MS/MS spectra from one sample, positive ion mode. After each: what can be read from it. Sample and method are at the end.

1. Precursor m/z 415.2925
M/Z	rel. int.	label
69.070	42	C5H9+
70.065	114	C4H8N+
72.081	410	C4H10N+
86.097	999	C5H12N+
132.102	147	C6H14NO2+
157.134	119	C8H17N2O+
185.129	61	C9H17N2O2+
185.165	872	C10H21N2O+
203.140	235	C9H19N2O3+
213.160	220	C11H21N2O2+
284.198	50	C14H26N3O3+ (loss of C6H13NO2)
C20H39N4O5+; most likely C20H38N4O5 as [M+H]+. No structure assigned. tR 4.4 min.

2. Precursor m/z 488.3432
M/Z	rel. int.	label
70.065	86
86.096	69
87.044	118	C4H7O2+
89.059	999	C4H9O2+
131.070	41	C6H11O3+
133.086	619
147.102	44	C7H15O3+
159.092	51
177.112	142	C8H17O4+
259.108	50
443.286	43	C20H43O10+ (loss of C2H7N)
C22H50NO10+; most likely C22H46O10 as [M+NH4]+. No structure assigned. tR 4.4 min.

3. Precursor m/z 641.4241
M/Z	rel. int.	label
86.096	597	C5H12N+
169.134	541	C9H17N2O+
183.150	600	C10H19N2O+
185.165	231	C10H21N2O+
197.129	794	C10H17N2O2+
211.145	750	C11H19N2O2+
215.140	254	C10H19N2O3+
227.103	149
229.156	145
230.114	538	C9H16N3O4+
244.130	611	C10H18N3O4+
296.198	999
310.214	715
326.209	144
381.288	376	C22H39NO4+•
409.284	844	C23H39NO5+•
522.367	240
641.424	273	C31H57N6O8+ precursor
C31H57N6O8+; most likely C31H56N6O8 as [M+H]+. No structure assigned. Likely class: Polypeptides. tR 4.4 min.

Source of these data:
Organism: Escherichia coli
Mass spectrometer: Orbitrap ID-X
Sample: method: Orbitrap ID-X LC-MS/MS; extract: XAD resin
Data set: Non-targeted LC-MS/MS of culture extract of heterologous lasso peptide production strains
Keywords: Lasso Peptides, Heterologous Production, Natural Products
